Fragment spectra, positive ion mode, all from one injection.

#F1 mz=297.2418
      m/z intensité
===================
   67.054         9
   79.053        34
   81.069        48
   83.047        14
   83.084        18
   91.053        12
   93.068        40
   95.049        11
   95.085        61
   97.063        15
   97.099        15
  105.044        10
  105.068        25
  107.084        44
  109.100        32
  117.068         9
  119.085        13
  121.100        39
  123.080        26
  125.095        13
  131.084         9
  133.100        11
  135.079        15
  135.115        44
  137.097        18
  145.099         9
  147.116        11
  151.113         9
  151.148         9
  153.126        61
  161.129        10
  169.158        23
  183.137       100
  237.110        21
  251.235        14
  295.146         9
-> Ion formula C18H33O3+; adduct and structure open. tR 5.4 min.
Peaks:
- 67.054: C5H7+
- 79.053: C6H7+
- 81.069: C6H9+
- 83.084: C6H11+
- 91.053: C7H7+
- 95.049: C6H7O+
- 95.085: C7H11+
- 105.068: C8H9+ (C10H24O3 lost)
- 107.084: C8H11+ (C10H22O3 lost)
- 109.100: C8H13+ (C10H20O3 lost)
- 117.068: C9H9+ (C9H24O3 lost)
- 119.085: C9H11+ (C9H22O3 lost)
- 121.100: C9H13+ (C9H20O3 lost)
- 125.095: C8H13O+ (C10H20O2 lost)
- 131.084: C10H11+ (C8H22O3 lost)
- 133.100: C10H13+ (C8H20O3 lost)
- 135.079: C9H11O+ (C9H22O2 lost)
- 135.115: C10H15+ (C8H18O3 lost)
- 145.099: C11H13+ (C7H20O3 lost)
- 147.116: C11H15+ (C7H18O3 lost)
- 153.126: C10H17O+ (C8H16O2 lost)
- 169.158: C11H21O+ (C7H12O2 lost)
- 183.137: C11H19O2+ (C7H14O lost)
- 251.235: C17H31O+ (CH2O2 lost)

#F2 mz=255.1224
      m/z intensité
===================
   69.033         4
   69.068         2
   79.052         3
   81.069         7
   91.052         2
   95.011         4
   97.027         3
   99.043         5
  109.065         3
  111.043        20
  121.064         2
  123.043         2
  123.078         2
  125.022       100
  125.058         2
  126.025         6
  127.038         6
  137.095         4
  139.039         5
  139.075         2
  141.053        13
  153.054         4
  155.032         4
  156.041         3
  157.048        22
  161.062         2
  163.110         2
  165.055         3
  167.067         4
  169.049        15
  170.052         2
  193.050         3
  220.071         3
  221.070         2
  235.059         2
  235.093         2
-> Ion C13H19O5+, likely [M+H]+ of C13H18O5; structure open. tR 3.2 min.
Possible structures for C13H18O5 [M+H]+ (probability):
- 0.39 6-[(E,1S,2R)-1,2-dihydroxyhept-5-enyl]-4-methoxypyran-2-one, CC=CCCC(O)C(O)c1cc(OC)cc(=O)o1
- 0.61 none of these
Peaks:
- 69.033: C4H5O+ (C9H14O4 lost)
- 81.069: C6H9+ (C7H10O5 lost)
- 99.043: C5H7O2+ (C8H12O3 lost)
- 111.043: C6H7O2+ (C7H12O3 lost)
- 125.022: C6H5O3+ (C7H14O2 lost)
- 127.038: C6H7O3+ (C7H12O2 lost)
- 139.039: C7H7O3+ (C6H12O2 lost)
- 141.053: C7H9O3+ (C6H10O2 lost)
- 157.048: C7H9O4+ (C6H10O lost)

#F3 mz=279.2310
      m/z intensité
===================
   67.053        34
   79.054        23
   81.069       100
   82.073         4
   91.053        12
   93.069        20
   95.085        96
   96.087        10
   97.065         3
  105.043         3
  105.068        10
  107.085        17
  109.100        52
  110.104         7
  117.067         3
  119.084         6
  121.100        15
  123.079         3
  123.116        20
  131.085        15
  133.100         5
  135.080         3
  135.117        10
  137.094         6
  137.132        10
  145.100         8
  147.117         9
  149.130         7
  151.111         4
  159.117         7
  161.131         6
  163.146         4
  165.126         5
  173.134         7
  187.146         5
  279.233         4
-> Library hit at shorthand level: FA 18:3 | C18H30O2 | [M+H]+. Class: fatty acid. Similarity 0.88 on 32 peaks. tR 4.9 min.
Peaks:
- 67.053: C5H7+
- 79.054: C6H7+
- 81.069: C6H9+ (C12H22O2 lost)
- 91.053: C7H7+ (C11H24O2 lost)
- 93.069: C7H9+ (C11H22O2 lost)
- 95.085: C7H11+ (C11H20O2 lost)
- 97.065: C6H9O+ (C12H22O lost)
- 105.068: C8H9+ (C10H22O2 lost)
- 107.085: C8H11+ (C10H20O2 lost)
- 109.100: C8H13+ (C10H18O2 lost)
- 119.084: C9H11+ (C9H20O2 lost)
- 121.100: C9H13+ (C9H18O2 lost)
- 123.116: C9H15+ (C9H16O2 lost)
- 131.085: C10H11+ (C8H20O2 lost)
- 133.100: C10H13+ (C8H18O2 lost)
- 137.132: C10H17+ (C8H14O2 lost)
- 145.100: C11H13+ (C7H18O2 lost)
- 161.131: C12H17+ (C6H14O2 lost)
- 163.146: C12H19+ (C6H12O2 lost)

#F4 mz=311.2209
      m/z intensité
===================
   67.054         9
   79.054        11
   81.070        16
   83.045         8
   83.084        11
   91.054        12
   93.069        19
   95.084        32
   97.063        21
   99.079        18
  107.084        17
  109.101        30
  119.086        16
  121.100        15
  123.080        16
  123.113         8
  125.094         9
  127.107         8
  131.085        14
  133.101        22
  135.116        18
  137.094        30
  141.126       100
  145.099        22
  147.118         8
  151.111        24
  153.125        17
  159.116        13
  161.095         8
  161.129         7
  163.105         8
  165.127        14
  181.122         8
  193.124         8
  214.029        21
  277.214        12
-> Ion formula C18H31O4+; adduct and structure open. tR 4.1 min.
Peaks:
- 67.054: C5H7+
- 79.054: C6H7+
- 81.070: C6H9+
- 83.084: C6H11+
- 91.054: C7H7+
- 93.069: C7H9+
- 95.084: C7H11+
- 97.063: C6H9O+
- 99.079: C6H11O+
- 107.084: C8H11+
- 109.101: C8H13+
- 121.100: C9H13+ (C9H18O4 lost)
- 131.085: C10H11+ (C8H20O4 lost)
- 133.101: C10H13+ (C8H18O4 lost)
- 135.116: C10H15+ (C8H16O4 lost)
- 137.094: C9H13O+ (C9H18O3 lost)
- 141.126: C9H17O+ (C9H14O3 lost)
- 145.099: C11H13+ (C7H18O4 lost)
- 151.111: C10H15O+ (C8H16O3 lost)
- 159.116: C12H15+ (C6H16O4 lost)
- 161.095: C11H13O+ (C7H18O3 lost)
- 181.122: C11H17O2+ (C7H14O2 lost)

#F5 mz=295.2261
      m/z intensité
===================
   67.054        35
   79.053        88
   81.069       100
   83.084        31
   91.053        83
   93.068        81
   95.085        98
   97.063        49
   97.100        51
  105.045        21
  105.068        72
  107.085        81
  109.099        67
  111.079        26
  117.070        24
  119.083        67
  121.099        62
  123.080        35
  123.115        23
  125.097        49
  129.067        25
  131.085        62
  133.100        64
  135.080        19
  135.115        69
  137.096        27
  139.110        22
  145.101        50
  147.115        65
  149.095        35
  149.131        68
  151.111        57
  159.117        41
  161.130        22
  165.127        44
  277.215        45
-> Ion formula C18H31O3+; adduct and structure open. tR 4.6 min.
Peaks:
- 67.054: C5H7+
- 79.053: C6H7+
- 81.069: C6H9+
- 83.084: C6H11+
- 91.053: C7H7+
- 93.068: C7H9+
- 95.085: C7H11+
- 97.063: C6H9O+ (C12H22O2 lost)
- 97.100: C7H13+ (C11H18O3 lost)
- 105.068: C8H9+ (C10H22O3 lost)
- 107.085: C8H11+ (C10H20O3 lost)
- 109.099: C8H13+ (C10H18O3 lost)
- 111.079: C7H11O+ (C11H20O2 lost)
- 119.083: C9H11+ (C9H20O3 lost)
- 121.099: C9H13+ (C9H18O3 lost)
- 123.115: C9H15+ (C9H16O3 lost)
- 131.085: C10H11+ (C8H20O3 lost)
- 133.100: C10H13+ (C8H18O3 lost)
- 135.080: C9H11O+ (C9H20O2 lost)
- 137.096: C9H13O+ (C9H18O2 lost)
- 139.110: C9H15O+ (C9H16O2 lost)
- 145.101: C11H13+ (C7H18O3 lost)
- 147.115: C11H15+ (C7H16O3 lost)
- 149.095: C10H13O+ (C8H18O2 lost)
- 149.131: C11H17+ (C7H14O3 lost)
- 161.130: C12H17+ (C6H14O3 lost)
- 277.215: C18H29O2+ (H2O lost)

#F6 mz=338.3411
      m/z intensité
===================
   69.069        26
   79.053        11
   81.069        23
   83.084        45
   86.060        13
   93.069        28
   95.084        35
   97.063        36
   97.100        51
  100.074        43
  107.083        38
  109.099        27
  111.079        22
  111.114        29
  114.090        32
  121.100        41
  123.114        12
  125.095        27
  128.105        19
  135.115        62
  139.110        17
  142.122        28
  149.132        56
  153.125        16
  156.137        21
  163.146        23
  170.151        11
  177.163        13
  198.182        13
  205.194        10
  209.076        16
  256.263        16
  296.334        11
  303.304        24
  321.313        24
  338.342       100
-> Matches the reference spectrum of FA 22:1 amide: C22H43NO, ion [M+H]+. Class: fatty acid amide. tR 6.9 min.
Peaks:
- 69.069: C5H9+
- 81.069: C6H9+
- 83.084: C6H11+
- 86.060: C4H8NO+
- 93.069: C7H9+
- 95.084: C7H11+
- 97.063: C6H9O+
- 97.100: C7H13+
- 100.074: C5H10NO+
- 111.079: C7H11O+
- 114.090: C6H12NO+
- 121.100: C9H13+
- 125.095: C8H13O+
- 128.105: C7H14NO+
- 135.115: C10H15+
- 139.110: C9H15O+ (C13H29N lost)
- 142.122: C8H16NO+ (C14H28 lost)
- 149.132: C11H17+ (C11H27NO lost)
- 153.125: C10H17O+ (C12H27N lost)
- 156.137: C9H18NO+ (C13H26 lost)
- 163.146: C12H19+ (C10H25NO lost)
- 321.313: C22H41O+ (NH3 lost)
- 338.342: C22H44NO+ (precursor)

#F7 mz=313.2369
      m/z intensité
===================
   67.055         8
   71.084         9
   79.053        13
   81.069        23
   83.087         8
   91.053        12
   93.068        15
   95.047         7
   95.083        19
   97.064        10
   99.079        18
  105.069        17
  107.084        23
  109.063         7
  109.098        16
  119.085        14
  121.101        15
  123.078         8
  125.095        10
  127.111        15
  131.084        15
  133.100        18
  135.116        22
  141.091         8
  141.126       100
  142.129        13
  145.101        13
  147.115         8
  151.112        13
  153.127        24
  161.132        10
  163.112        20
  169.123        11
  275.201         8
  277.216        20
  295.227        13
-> Ion formula C18H33O4+; adduct and structure open. tR 4.1 min.
Peaks:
- 67.055: C5H7+
- 71.084: C5H11+
- 79.053: C6H7+
- 81.069: C6H9+
- 91.053: C7H7+
- 97.064: C6H9O+
- 99.079: C6H11O+
- 105.069: C8H9+
- 107.084: C8H11+
- 109.063: C7H9O+
- 119.085: C9H11+ (C9H22O4 lost)
- 121.101: C9H13+ (C9H20O4 lost)
- 125.095: C8H13O+ (C10H20O3 lost)
- 127.111: C8H15O+ (C10H18O3 lost)
- 131.084: C10H11+ (C8H22O4 lost)
- 133.100: C10H13+ (C8H20O4 lost)
- 135.116: C10H15+ (C8H18O4 lost)
- 141.126: C9H17O+ (C9H16O3 lost)
- 147.115: C11H15+ (C7H18O4 lost)
- 153.127: C10H17O+ (C8H16O3 lost)

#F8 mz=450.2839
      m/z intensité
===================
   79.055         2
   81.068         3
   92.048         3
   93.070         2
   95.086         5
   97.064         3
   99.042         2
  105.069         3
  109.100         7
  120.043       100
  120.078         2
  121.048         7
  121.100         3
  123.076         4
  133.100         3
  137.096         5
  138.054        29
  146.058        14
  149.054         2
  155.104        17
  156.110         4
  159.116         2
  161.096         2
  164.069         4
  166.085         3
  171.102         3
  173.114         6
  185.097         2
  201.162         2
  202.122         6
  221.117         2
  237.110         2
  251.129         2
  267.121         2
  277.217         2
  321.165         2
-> Ion formula C25H40NO6+; adduct and structure open. tR 4.8 min.
Peaks:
- 95.086: C7H11+
- 109.100: C8H13+
- 120.043: C7H6NO+
- 138.054: C7H8NO2+
- 146.058: C9H8NO+
- 155.104: C9H15O2+
- 202.122: C13H16NO+

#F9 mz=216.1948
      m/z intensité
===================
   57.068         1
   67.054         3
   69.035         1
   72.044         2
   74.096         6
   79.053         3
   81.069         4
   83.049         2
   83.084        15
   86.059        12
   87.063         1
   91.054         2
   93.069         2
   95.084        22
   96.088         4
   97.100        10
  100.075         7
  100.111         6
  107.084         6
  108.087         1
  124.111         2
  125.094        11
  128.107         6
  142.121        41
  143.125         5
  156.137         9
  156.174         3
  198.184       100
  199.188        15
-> Ion formula C12H26NO2+; adduct and structure open. tR 3.3 min.
Peaks:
- 74.096: C4H12N+ (C8H14O2 lost)
- 81.069: C6H9+ (C6H17NO2 lost)
- 83.084: C6H11+ (C6H15NO2 lost)
- 86.059: C4H8NO+ (C8H18O lost)
- 95.084: C7H11+ (C5H15NO2 lost)
- 97.100: C7H13+ (C5H13NO2 lost)
- 100.075: C5H10NO+ (C7H16O lost)
- 100.111: C6H14N+ (C6H12O2 lost)
- 107.084: C8H11+ (C4H15NO2 lost)
- 128.107: C7H14NO+ (C5H12O lost)
- 142.121: C8H16NO+ (C4H10O lost)
- 156.137: C9H18NO+ (C3H8O lost)
- 198.184: C12H24NO+ (H2O lost)

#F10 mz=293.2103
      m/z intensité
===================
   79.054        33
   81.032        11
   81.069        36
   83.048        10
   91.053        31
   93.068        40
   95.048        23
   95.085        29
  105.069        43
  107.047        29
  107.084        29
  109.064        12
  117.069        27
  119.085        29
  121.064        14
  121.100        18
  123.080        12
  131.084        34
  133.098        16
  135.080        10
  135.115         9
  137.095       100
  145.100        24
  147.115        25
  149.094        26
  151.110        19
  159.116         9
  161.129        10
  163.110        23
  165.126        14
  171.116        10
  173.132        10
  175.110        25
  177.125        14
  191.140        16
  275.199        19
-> Ion formula C18H29O3+; adduct and structure open. tR 4.3 min.
Peaks:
- 79.054: C6H7+
- 81.032: C5H5O+
- 81.069: C6H9+
- 83.048: C5H7O+
- 91.053: C7H7+
- 93.068: C7H9+
- 95.048: C6H7O+ (C12H22O2 lost)
- 95.085: C7H11+ (C11H18O3 lost)
- 105.069: C8H9+ (C10H20O3 lost)
- 107.047: C7H7O+ (C11H22O2 lost)
- 107.084: C8H11+ (C10H18O3 lost)
- 109.064: C7H9O+ (C11H20O2 lost)
- 117.069: C9H9+ (C9H20O3 lost)
- 119.085: C9H11+ (C9H18O3 lost)
- 121.064: C8H9O+ (C10H20O2 lost)
- 121.100: C9H13+ (C9H16O3 lost)
- 131.084: C10H11+ (C8H18O3 lost)
- 135.080: C9H11O+ (C9H18O2 lost)
- 135.115: C10H15+ (C8H14O3 lost)
- 137.095: C9H13O+ (C9H16O2 lost)
- 145.100: C11H13+ (C7H16O3 lost)
- 147.115: C11H15+ (C7H14O3 lost)
- 149.094: C10H13O+ (C8H16O2 lost)
- 151.110: C10H15O+ (C8H14O2 lost)
- 163.110: C11H15O+ (C7H14O2 lost)
- 165.126: C11H17O+ (C7H12O2 lost)
- 173.132: C13H17+ (C5H12O3 lost)
- 175.110: C12H15O+ (C6H14O2 lost)
- 177.125: C12H17O+ (C6H12O2 lost)
- 191.140: C13H19O+ (C5H10O2 lost)
- 275.199: C18H27O2+ (H2O lost)

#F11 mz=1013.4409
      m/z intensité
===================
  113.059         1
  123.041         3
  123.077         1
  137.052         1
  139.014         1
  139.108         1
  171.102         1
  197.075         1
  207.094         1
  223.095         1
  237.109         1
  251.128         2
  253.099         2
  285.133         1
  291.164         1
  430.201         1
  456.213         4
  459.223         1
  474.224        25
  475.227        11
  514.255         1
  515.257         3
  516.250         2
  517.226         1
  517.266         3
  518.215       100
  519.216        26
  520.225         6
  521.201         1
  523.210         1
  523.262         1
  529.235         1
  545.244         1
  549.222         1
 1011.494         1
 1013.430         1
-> Ion formula C56H66N2NaO14+; adduct and structure open. tR 4.4 min.

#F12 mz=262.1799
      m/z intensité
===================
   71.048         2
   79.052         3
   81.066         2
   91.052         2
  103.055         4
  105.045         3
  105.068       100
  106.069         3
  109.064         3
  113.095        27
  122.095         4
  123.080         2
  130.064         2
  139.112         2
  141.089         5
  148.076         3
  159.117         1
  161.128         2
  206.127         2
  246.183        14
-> Level 3: related to the [M+H-H2O]+ ion of 3-hydroxypentanoyl phenethylamine, CCC(O)CC(=O)NCCc1ccccc1, with +C3H6O (+58.0419 Da). That gives C16H24NO2+. The link is tentative. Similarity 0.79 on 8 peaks. tR 3.9 min.
Peaks:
- 105.068: C8H9+ (C8H15NO2 lost)
- 113.095: C7H13O+ (C9H11NO lost)
- 122.095: C8H12N+ (C8H12O2 lost)
- 130.064: C9H8N+ (C7H16O2 lost)
- 141.089: C8H13O2+ (C8H11N lost)

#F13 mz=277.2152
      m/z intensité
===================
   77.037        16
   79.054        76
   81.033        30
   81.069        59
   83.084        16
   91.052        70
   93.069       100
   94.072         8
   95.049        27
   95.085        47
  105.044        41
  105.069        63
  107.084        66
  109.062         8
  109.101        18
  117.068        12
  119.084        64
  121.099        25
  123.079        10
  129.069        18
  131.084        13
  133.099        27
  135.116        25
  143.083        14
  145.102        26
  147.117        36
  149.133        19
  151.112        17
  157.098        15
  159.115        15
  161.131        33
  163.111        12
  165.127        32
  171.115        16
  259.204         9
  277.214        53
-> Ion formula C18H29O2+; adduct and structure open. tR 5.2 min.
Peaks:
- 77.037: C6H5+
- 79.054: C6H7+ (C12H22O2 lost)
- 81.033: C5H5O+ (C13H24O lost)
- 81.069: C6H9+ (C12H20O2 lost)
- 83.084: C6H11+ (C12H18O2 lost)
- 93.069: C7H9+ (C11H20O2 lost)
- 95.049: C6H7O+ (C12H22O lost)
- 95.085: C7H11+ (C11H18O2 lost)
- 105.069: C8H9+ (C10H20O2 lost)
- 107.084: C8H11+ (C10H18O2 lost)
- 109.101: C8H13+ (C10H16O2 lost)
- 119.084: C9H11+ (C9H18O2 lost)
- 129.069: C10H9+ (C8H20O2 lost)
- 131.084: C10H11+ (C8H18O2 lost)
- 135.116: C10H15+ (C8H14O2 lost)
- 143.083: C11H11+ (C7H18O2 lost)
- 159.115: C12H15+ (C6H14O2 lost)
- 161.131: C12H17+ (C6H12O2 lost)
- 163.111: C11H15O+ (C7H14O lost)
- 259.204: C18H27O+ (H2O lost)
- 277.214: C18H29O2+ (precursor)

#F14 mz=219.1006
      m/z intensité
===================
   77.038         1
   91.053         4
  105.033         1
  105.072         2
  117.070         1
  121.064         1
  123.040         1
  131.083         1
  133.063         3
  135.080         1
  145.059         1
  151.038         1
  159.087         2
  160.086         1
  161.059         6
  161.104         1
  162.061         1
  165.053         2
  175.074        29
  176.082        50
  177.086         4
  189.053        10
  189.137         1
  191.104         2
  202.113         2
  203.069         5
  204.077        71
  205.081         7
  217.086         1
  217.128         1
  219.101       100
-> Ion formula C13H15O3+; adduct and structure open. Class: Benzopyrans. tR 4.2 min.
Peaks:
- 91.053: C7H7+ (C6H8O3 lost)
- 161.059: C10H9O2+ (C3H6O lost)
- 175.074: C11H11O2+ (C2H4O lost)
- 176.082: C11H12O2+•
- 189.053: C11H9O3+ (C2H6 lost)
- 203.069: C12H11O3+ (CH4 lost)
- 204.077: C12H12O3+•
- 219.101: C13H15O3+ (precursor)

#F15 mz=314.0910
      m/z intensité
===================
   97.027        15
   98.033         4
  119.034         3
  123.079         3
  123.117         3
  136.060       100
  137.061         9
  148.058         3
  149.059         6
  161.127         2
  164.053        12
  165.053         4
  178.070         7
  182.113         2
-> C11H15N5O4S, seen as [M+H]+. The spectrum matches 5'-Deoxy-5'-(methylsulfinyl)adenosine, CS(=O)CC1OC(n2cnc3c(N)ncnc32)C(O)C1O (MSI level 2). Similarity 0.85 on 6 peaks. tR 0.3 min.
Peaks:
- 97.027: C5H5O2+
- 119.034: C5H3N4+ (C6H13NO4S lost)
- 136.060: C5H6N5+ protonated adenine
- 148.058: C5H10NO4+ (C6H6N4S lost)
- 178.070: C7H8N5O+ (C4H8O3S lost)

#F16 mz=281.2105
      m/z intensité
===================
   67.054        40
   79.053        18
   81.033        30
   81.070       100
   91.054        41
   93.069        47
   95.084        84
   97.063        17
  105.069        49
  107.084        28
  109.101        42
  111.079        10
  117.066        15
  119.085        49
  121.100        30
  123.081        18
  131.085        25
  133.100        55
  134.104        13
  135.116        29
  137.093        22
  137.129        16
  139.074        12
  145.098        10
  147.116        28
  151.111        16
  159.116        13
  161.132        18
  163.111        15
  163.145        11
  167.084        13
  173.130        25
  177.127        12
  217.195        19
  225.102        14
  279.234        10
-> Ion formula C17H29O3+; adduct and structure open. tR 5.0 min.
Peaks:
- 67.054: C5H7+
- 79.053: C6H7+
- 81.033: C5H5O+
- 81.070: C6H9+
- 91.054: C7H7+ (C10H22O3 lost)
- 93.069: C7H9+ (C10H20O3 lost)
- 95.084: C7H11+ (C10H18O3 lost)
- 97.063: C6H9O+ (C11H20O2 lost)
- 105.069: C8H9+ (C9H20O3 lost)
- 107.084: C8H11+ (C9H18O3 lost)
- 111.079: C7H11O+ (C10H18O2 lost)
- 119.085: C9H11+ (C8H18O3 lost)
- 121.100: C9H13+ (C8H16O3 lost)
- 131.085: C10H11+ (C7H18O3 lost)
- 133.100: C10H13+ (C7H16O3 lost)
- 135.116: C10H15+ (C7H14O3 lost)
- 139.074: C8H11O2+ (C9H18O lost)
- 147.116: C11H15+ (C6H14O3 lost)
- 151.111: C10H15O+ (C7H14O2 lost)
- 163.111: C11H15O+ (C6H14O2 lost)
- 177.127: C12H17O+ (C5H12O2 lost)

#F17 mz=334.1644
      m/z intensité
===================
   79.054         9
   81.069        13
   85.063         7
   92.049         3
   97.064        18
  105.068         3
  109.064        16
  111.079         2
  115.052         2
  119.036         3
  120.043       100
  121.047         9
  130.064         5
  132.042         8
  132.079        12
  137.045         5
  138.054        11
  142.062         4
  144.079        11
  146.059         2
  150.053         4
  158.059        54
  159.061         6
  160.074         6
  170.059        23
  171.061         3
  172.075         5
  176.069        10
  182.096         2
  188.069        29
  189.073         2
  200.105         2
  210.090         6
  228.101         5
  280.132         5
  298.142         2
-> Ion C18H24NO5+, likely [M+H]+ of C18H23NO5; structure open. tR 3.9 min.
Peaks:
- 79.054: C6H7+
- 81.069: C6H9+
- 85.063: C5H9O+
- 97.064: C6H9O+
- 109.064: C7H9O+
- 120.043: C7H6NO+
- 130.064: C9H8N+
- 132.042: C8H6NO+
- 132.079: C9H10N+
- 138.054: C7H8NO2+ (C11H16O3 lost)
- 144.079: C10H10N+ (C8H14O5 lost)
- 150.053: C8H8NO2+ (C10H16O3 lost)
- 158.059: C10H8NO+ (C8H16O4 lost)
- 160.074: C10H10NO+ (C8H14O4 lost)
- 170.059: C11H8NO+ (C7H16O4 lost)
- 172.075: C11H10NO+ (C7H14O4 lost)
- 176.069: C10H10NO2+ (C8H14O3 lost)
- 188.069: C11H10NO2+ (C7H14O3 lost)
- 228.101: C14H14NO2+ (C4H10O3 lost)
- 280.132: C18H18NO2+ (3 H2O lost)

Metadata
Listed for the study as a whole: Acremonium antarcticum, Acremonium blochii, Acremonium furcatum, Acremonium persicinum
Mass spectrometer: impact HD
Preparation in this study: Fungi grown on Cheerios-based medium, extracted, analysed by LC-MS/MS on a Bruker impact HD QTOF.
Study design: Fungal isolates from a culture collection were grown on a Cheerios-based medium and profiled by LC-MS/MS for molecular networking. The runs include many fungal isolates, medium-only Cheerios controls, blanks and pooled QC.
Method: LC-MS/MS, Bruker impact HD
Medium: Cheerios-based medium
Data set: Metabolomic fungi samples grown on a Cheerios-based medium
Keywords: Metabolomic, fungi, Microbes, Cheerios
